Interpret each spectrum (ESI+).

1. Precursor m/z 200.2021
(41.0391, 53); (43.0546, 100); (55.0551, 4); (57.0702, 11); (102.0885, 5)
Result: Ion formula C12H26NO+; adduct and structure open. (p = 0.99). RT 347 s.
Fragment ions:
  57.0702 = C4H9+
  55.0551 = C4H7+
  43.0546 = C3H7+
  41.0391 = C3H5+

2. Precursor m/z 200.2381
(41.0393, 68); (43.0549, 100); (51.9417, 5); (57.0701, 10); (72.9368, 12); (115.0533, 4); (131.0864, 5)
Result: Ion formula C13H30N+; adduct and structure open. (p = 1.00). RT 353 s.
Fragment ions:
  57.0701 = C4H9+
  43.0549 = C3H7+
  41.0393 = C3H5+

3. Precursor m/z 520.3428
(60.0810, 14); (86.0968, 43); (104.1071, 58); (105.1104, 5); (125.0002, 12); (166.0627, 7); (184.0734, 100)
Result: Fragments are those of a lysophosphatidylcholine. Mass fits LPC 18:2, C26H50NO7P, as [M+H]+. The chain is known only by its carbons and double bonds. RT 354 s.
Fragment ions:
  184.0734 = C5H15NO4P+
  166.0627 = C5H13NO3P+
  125.0002 = C2H6O4P+
  104.1071 = C5H14NO+
  86.0968 = C5H12N+
  60.0810 = C3H10N+

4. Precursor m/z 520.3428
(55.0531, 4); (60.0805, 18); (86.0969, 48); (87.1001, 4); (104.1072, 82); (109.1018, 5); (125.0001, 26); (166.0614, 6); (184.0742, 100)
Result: Fragments are those of a lysophosphatidylcholine. Mass fits LPC 18:2, C26H50NO7P, as [M+H]+. Double-bond position and branching are not determined. RT 355 s.
Fragment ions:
  184.0742 = C5H15NO4P+
  125.0001 = C2H6O4P+
  109.1018 = C8H13+
  104.1072 = C5H14NO+
  86.0969 = C5H12N+
  60.0805 = C3H10N+

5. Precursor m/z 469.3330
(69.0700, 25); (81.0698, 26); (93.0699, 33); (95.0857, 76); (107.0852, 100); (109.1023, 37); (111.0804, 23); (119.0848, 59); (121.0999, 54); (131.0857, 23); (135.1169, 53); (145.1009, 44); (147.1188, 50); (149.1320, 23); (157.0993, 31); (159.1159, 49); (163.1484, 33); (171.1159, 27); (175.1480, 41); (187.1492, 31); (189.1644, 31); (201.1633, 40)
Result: Ion formula C30H45O4+; adduct and structure open. Likely class: Prenol lipids. (p = 1.00). RT 358 s.
Fragment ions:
  201.1633 = C15H21+
  189.1644 = C14H21+
  187.1492 = C14H19+
  175.1480 = C13H19+
  163.1484 = C12H19+
  149.1320 = C11H17+
  145.1009 = C11H13+
  135.1169 = C10H15+
  131.0857 = C10H11+
  119.0848 = C9H11+
  111.0804 = C7H11O+
  107.0852 = C8H11+
  95.0857 = C7H11+
  93.0699 = C7H9+
  81.0698 = C6H9+
  69.0700 = C5H9+

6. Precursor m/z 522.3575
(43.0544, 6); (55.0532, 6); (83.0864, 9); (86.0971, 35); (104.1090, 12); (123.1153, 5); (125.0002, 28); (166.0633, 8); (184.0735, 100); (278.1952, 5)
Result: Ion formula C26H53NO7P+; adduct and structure open. Likely class: Glycerophospholipids. (p = 1.00). RT 372 s.
Fragment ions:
  184.0735 = C5H15NO4P+
  166.0633 = C5H13NO3P+
  125.0002 = C2H6O4P+
  86.0971 = C5H12N+
  83.0864 = C6H11+
  43.0544 = C3H7+

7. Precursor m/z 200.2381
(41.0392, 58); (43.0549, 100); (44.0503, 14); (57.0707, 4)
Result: Ion formula C13H30N+; adduct and structure open. Likely class: Organonitrogen compounds. (p = 1.00). RT 373 s.
Fragment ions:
  57.0707 = C4H9+
  44.0503 = C2H6N+
  43.0549 = C3H7+
  41.0392 = C3H5+

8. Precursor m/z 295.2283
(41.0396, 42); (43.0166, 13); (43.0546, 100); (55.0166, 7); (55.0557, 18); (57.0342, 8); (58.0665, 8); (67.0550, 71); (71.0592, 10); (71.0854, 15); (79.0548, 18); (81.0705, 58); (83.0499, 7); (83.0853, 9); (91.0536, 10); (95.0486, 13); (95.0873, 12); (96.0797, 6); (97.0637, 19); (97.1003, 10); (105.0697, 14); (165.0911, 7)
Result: Ion formula C18H31O3+; adduct and structure open. (p = 0.98). RT 376 s.
Fragment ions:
  165.0911 = C10H13O2+
  105.0697 = C8H9+
  97.1003 = C7H13+
  95.0486 = C6H7O+
  91.0536 = C7H7+
  83.0853 = C6H11+
  83.0499 = C5H7O+
  81.0705 = C6H9+
  79.0548 = C6H7+
  71.0854 = C5H11+
  67.0550 = C5H7+
  57.0342 = C3H5O+
  43.0546 = C3H7+
  41.0396 = C3H5+

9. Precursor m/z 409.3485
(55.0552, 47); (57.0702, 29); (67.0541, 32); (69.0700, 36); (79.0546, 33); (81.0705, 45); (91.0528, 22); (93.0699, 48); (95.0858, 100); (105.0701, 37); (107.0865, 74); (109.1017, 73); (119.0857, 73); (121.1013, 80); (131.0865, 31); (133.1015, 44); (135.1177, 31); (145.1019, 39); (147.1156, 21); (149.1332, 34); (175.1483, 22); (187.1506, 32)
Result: Ion formula C29H45O+; adduct and structure open. (p = 1.00). RT 376 s.
Fragment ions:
  175.1483 = C13H19+
  149.1332 = C11H17+
  145.1019 = C11H13+
  135.1177 = C10H15+
  133.1015 = C10H13+
  131.0865 = C10H11+
  121.1013 = C9H13+
  119.0857 = C9H11+
  109.1017 = C8H13+
  107.0865 = C8H11+
  105.0701 = C8H9+
  95.0858 = C7H11+
  93.0699 = C7H9+
  81.0705 = C6H9+
  79.0546 = C6H7+
  69.0700 = C5H9+
  67.0541 = C5H7+
  57.0702 = C4H9+
  55.0552 = C4H7+

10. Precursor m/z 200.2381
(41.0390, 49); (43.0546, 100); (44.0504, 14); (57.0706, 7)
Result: Ion formula C13H30N+; adduct and structure open. Likely class: Organonitrogen compounds. (p = 1.00). RT 378 s.
Fragment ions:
  57.0706 = C4H9+
  44.0504 = C2H6N+
  43.0546 = C3H7+
  41.0390 = C3H5+

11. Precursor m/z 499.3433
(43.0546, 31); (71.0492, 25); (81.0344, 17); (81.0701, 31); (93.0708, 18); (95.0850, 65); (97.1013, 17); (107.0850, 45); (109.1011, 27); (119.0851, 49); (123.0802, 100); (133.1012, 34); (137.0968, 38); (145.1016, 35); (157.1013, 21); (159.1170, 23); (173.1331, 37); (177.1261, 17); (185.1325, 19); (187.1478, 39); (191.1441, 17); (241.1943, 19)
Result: Best ion formula, uncertain: C31H47O5+. (p = 0.86). RT 385 s.
Fragment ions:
  241.1943 = C18H25+
  191.1441 = C13H19O+
  187.1478 = C14H19+
  185.1325 = C14H17+
  173.1331 = C13H17+
  159.1170 = C12H15+
  157.1013 = C12H13+
  145.1016 = C11H13+
  137.0968 = C9H13O+
  133.1012 = C10H13+
  123.0802 = C8H11O+
  119.0851 = C9H11+
  109.1011 = C8H13+
  107.0850 = C8H11+
  97.1013 = C7H13+
  95.0850 = C7H11+
  93.0708 = C7H9+
  81.0701 = C6H9+
  81.0344 = C5H5O+
  71.0492 = C4H7O+
  43.0546 = C3H7+

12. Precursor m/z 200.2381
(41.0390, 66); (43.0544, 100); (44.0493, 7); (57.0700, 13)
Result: Ion formula C13H30N+; adduct and structure open. (p = 1.00). RT 387 s.
Fragment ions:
  57.0700 = C4H9+
  44.0493 = C2H6N+
  43.0544 = C3H7+
  41.0390 = C3H5+

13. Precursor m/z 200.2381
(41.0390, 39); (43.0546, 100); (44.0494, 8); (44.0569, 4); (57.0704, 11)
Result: Ion formula C13H30N+; adduct and structure open. Likely class: Organonitrogen compounds. (p = 1.00). RT 398 s.
Fragment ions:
  57.0704 = C4H9+
  44.0494 = C2H6N+
  43.0546 = C3H7+
  41.0390 = C3H5+

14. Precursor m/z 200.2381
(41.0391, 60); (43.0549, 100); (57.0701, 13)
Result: Ion formula C13H30N+; adduct and structure open. (p = 1.00). RT 410 s.
Fragment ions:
  57.0701 = C4H9+
  43.0549 = C3H7+
  41.0391 = C3H5+

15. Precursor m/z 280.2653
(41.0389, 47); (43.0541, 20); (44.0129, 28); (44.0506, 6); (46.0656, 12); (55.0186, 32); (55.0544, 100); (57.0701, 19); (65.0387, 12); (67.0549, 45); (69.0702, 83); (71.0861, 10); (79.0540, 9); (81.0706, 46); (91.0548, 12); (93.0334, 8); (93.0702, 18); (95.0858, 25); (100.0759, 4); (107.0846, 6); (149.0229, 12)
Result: Ion formula C18H34NO+; adduct and structure open. (p = 1.00). RT 420 s.
Fragment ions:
  107.0846 = C8H11+
  100.0759 = C5H10NO+
  95.0858 = C7H11+
  93.0702 = C7H9+
  93.0334 = C6H5O+
  91.0548 = C7H7+
  81.0706 = C6H9+
  79.0540 = C6H7+
  71.0861 = C5H11+
  69.0702 = C5H9+
  67.0549 = C5H7+
  65.0387 = C5H5+
  57.0701 = C4H9+
  55.0544 = C4H7+
  55.0186 = C3H3O+
  46.0656 = C2H8N+
  44.0129 = CH2NO+
  43.0541 = C3H7+
  41.0389 = C3H5+

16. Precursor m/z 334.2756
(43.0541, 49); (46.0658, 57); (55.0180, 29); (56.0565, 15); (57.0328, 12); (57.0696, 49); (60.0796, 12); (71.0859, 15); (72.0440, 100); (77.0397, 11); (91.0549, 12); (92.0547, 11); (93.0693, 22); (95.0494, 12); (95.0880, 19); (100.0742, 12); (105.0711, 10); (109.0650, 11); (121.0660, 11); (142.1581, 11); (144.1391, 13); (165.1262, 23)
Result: Ion formula C21H36NO2+; adduct and structure open. (p = 0.98). RT 425 s.
Fragment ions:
  144.1391 = C8H18NO+
  109.0650 = C7H9O+
  95.0494 = C6H7O+
  93.0693 = C7H9+
  91.0549 = C7H7+
  72.0440 = C3H6NO+
  71.0859 = C5H11+
  57.0696 = C4H9+
  57.0328 = C3H5O+
  55.0180 = C3H3O+
  46.0658 = C2H8N+
  43.0541 = C3H7+

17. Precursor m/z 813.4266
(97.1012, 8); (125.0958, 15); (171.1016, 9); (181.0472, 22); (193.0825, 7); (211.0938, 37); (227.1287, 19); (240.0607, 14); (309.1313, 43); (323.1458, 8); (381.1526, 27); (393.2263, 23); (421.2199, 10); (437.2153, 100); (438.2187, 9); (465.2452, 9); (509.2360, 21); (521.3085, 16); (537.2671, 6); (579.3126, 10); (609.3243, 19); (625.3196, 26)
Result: Not annotated. RT 434 s.

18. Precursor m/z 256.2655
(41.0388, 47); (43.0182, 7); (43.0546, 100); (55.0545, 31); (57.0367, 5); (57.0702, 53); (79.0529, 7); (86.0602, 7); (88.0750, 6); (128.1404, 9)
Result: Ion formula C16H34NO+; adduct and structure open. (p = 1.00). RT 436 s.
Fragment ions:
  88.0750 = C4H10NO+
  86.0602 = C4H8NO+
  57.0702 = C4H9+
  55.0545 = C4H7+
  43.0546 = C3H7+
  43.0182 = C2H3O+
  41.0388 = C3H5+

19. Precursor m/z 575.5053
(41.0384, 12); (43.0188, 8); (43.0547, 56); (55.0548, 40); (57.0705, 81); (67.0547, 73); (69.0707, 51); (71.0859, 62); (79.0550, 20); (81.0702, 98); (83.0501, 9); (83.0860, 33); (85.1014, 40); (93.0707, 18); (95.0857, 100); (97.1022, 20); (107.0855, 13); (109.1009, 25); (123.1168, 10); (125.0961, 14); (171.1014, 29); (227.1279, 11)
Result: Likely formula C37H68O5 ([M+H-H2O]+, ion C37H67O4+). (p = 0.90). RT 438 s.
Fragment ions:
  227.1279 = C12H19O4+
  171.1014 = C9H15O3+
  125.0961 = C8H13O+
  123.1168 = C9H15+
  109.1009 = C8H13+
  107.0855 = C8H11+
  97.1022 = C7H13+
  95.0857 = C7H11+
  93.0707 = C7H9+
  85.1014 = C6H13+
  83.0860 = C6H11+
  83.0501 = C5H7O+
  81.0702 = C6H9+
  79.0550 = C6H7+
  71.0859 = C5H11+
  69.0707 = C5H9+
  67.0547 = C5H7+
  57.0705 = C4H9+
  55.0548 = C4H7+
  43.0547 = C3H7+
  43.0188 = C2H3O+
  41.0384 = C3H5+

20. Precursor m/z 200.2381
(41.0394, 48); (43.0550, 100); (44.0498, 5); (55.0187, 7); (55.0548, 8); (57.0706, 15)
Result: Ion formula C13H30N+; adduct and structure open. Likely class: Organonitrogen compounds. (p = 1.00). RT 441 s.
Fragment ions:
  57.0706 = C4H9+
  55.0548 = C4H7+
  44.0498 = C2H6N+
  43.0550 = C3H7+
  41.0394 = C3H5+

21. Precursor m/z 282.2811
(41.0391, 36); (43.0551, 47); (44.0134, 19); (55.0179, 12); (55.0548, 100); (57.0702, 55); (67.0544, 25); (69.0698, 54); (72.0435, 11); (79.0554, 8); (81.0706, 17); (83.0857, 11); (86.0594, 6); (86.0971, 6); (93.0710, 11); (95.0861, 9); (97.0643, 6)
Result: Likely formula C18H35NO ([M+H]+, ion C18H36NO+). (p = 0.96). RT 445 s.
Fragment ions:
  97.0643 = C6H9O+
  95.0861 = C7H11+
  86.0971 = C5H12N+
  86.0594 = C4H8NO+
  83.0857 = C6H11+
  81.0706 = C6H9+
  72.0435 = C3H6NO+
  69.0698 = C5H9+
  67.0544 = C5H7+
  57.0702 = C4H9+
  55.0548 = C4H7+
  55.0179 = C3H3O+
  44.0134 = CH2NO+
  43.0551 = C3H7+
  41.0391 = C3H5+

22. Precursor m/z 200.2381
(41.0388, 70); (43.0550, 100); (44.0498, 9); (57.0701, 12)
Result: Ion formula C13H30N+; adduct and structure open. Likely class: Organonitrogen compounds. (p = 1.00). RT 449 s.
Fragment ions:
  57.0701 = C4H9+
  44.0498 = C2H6N+
  43.0550 = C3H7+
  41.0388 = C3H5+

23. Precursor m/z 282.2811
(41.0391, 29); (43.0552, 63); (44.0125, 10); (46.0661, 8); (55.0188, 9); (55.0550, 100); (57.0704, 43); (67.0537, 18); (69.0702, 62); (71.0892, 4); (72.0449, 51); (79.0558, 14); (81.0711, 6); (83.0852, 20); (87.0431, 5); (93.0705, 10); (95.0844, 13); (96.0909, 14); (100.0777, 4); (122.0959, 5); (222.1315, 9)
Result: Likely formula C18H35NO ([M+H]+, ion C18H36NO+). (p = 0.94). RT 455 s.
Fragment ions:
  122.0959 = C8H12N+
  93.0705 = C7H9+
  83.0852 = C6H11+
  72.0449 = C3H6NO+
  69.0702 = C5H9+
  67.0537 = C5H7+
  57.0704 = C4H9+
  55.0550 = C4H7+
  55.0188 = C3H3O+
  46.0661 = C2H8N+
  44.0125 = CH2NO+
  43.0552 = C3H7+
  41.0391 = C3H5+

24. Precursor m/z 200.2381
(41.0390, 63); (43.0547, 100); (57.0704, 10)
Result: Ion formula C13H30N+; adduct and structure open. (p = 1.00). RT 459 s.
Fragment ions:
  57.0704 = C4H9+
  43.0547 = C3H7+
  41.0390 = C3H5+

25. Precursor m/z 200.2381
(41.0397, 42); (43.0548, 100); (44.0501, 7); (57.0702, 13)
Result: Ion formula C13H30N+; adduct and structure open. Likely class: Organonitrogen compounds. (p = 1.00). RT 460 s.
Fragment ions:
  57.0702 = C4H9+
  44.0501 = C2H6N+
  43.0548 = C3H7+

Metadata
Method: positive ESI, C18, iterative data-dependent MS/MS, collision energy 40 eV
Run type: pooled QC
Data set: Apple Fruit Methanolic Extraction of Metabolites - Data Dependent LC-MSMS
